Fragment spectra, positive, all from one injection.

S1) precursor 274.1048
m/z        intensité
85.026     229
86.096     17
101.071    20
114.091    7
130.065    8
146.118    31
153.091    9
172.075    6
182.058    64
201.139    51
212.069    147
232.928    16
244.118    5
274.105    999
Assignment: Likely formula C13H17NO4 ([M+Na]+, ion C13H17NNaO4+). (p = 0.96). RT 2.1 min.
Peak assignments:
  85.026 C2H6NaO2+
  86.096 C5H12N+
  182.058 C10H9NNaO+ (loss of C3H8O3)
  212.069 C11H11NNaO2+ (loss of C2H6O2)
  274.105 precursor

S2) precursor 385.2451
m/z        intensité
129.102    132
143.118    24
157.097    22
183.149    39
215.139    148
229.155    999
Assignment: Likely formula C18H32N4O5 ([M+H]+, ion C18H33N4O5+). Class: Polypeptides. (p = 0.99). RT 2.1 min.
Peak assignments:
  129.102 C6H13N2O+
  215.139 C10H19N2O3+
  229.155 C11H21N2O3+
Structure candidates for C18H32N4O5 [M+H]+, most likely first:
  CC(C)CC(NC(=O)C1CCCN1C(=O)CNC(=O)C(N)C(C)C)C(=O)O (in silico): 0.06
  CCC(C)C(NC(=O)C1CCCN1C(=O)CNC(=O)C(N)C(C)C)C(=O)O (in silico): 0.05
  not listed: 0.89

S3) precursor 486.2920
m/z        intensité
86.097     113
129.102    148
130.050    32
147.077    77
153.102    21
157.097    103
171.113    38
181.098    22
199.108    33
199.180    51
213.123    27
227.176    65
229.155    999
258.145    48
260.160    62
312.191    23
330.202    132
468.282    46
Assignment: Likely formula C22H39N5O7 ([M+H]+, ion C22H40N5O7+). (p = 0.99). RT 2.2 min.
Peak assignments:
  86.097 C5H12N+
  129.102 C6H13N2O+
  147.077 C5H11N2O3+
  157.097 C7H13N2O2+
  199.180 C11H23N2O+
  227.176 C12H23N2O2+
  229.155 C11H21N2O3+
  258.145 C11H20N3O4+
  260.160 C11H22N3O4+
  330.202 C15H28N3O5+
  468.282 C22H38N5O6+ (loss of H2O)

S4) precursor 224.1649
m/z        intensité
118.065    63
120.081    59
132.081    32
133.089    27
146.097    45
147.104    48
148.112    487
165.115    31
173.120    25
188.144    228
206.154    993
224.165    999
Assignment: Likely formula C13H21NO2 ([M+H]+, ion C13H22NO2+). Class: Benzene and substituted derivatives. (p = 1.00). RT 2.2 min.
Peak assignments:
  118.065 C8H8N+
  120.081 C8H10N+
  146.097 C10H12N+ (loss of C3H10O2)
  148.112 C10H14N+ (loss of C3H8O2)
  188.144 C13H18N+ (loss of 2 H2O)
  206.154 C13H20NO+ (loss of H2O)
  224.165 precursor
Structure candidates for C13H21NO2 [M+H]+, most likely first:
  1-[N-(2-hydroxypropyl)-4-methylanilino]propan-2-ol, Cc1ccc(N(CC(C)O)CC(C)O)cc1: 0.34
  1-[N-(2-hydroxypropyl)-3-methylanilino]propan-2-ol, Cc1cccc(N(CC(C)O)CC(C)O)c1: 0.15
  1-[N-(2-hydroxypropyl)-2-methylanilino]propan-2-ol, Cc1ccccc1N(CC(C)O)CC(C)O: 0.06
  not listed: 0.45

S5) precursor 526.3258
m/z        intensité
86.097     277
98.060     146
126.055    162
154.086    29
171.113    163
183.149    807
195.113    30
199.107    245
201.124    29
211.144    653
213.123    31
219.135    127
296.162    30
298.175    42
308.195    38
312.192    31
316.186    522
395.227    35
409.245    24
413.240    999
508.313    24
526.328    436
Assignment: Likely formula C25H43N5O7 ([M+H]+, ion C25H44N5O7+). Class: Polypeptides. (p = 0.99). RT 2.2 min.
Peak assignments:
  86.097 C5H12N+
  98.060 C5H8NO+
  126.055 C6H8NO2+
  171.113 C8H15N2O2+
  183.149 C10H19N2O+
  199.107 C9H15N2O3+
  211.144 C11H19N2O2+
  219.135 C9H19N2O4+
  298.175 C14H24N3O4+
  316.186 C14H26N3O5+
  413.240 C19H33N4O6+
  526.328 precursor
Structure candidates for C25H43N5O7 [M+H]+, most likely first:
  CC(C)CC(N)C(=O)N1CCCC1C(=O)N1CCCC1C(=O)NC(C(=O)NC(C(=O)O)C(C)C)C(C)O (in silico): 0.06
  CCC(C)C(N)C(=O)N1CCCC1C(=O)N1CCCC1C(=O)NC(C(=O)NC(C(=O)O)C(C)C)C(C)O (in silico): 0.05
  not listed: 0.89

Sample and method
Source: Amycolatopsis
Mass spectrometer: Q-Exactive
Preparation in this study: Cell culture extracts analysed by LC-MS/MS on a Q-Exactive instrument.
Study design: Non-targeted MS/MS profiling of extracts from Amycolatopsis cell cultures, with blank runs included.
Method: Q-Exactive LC-MS/MS
Material: cell culture extract
Project: Amycolatopsis Extracts
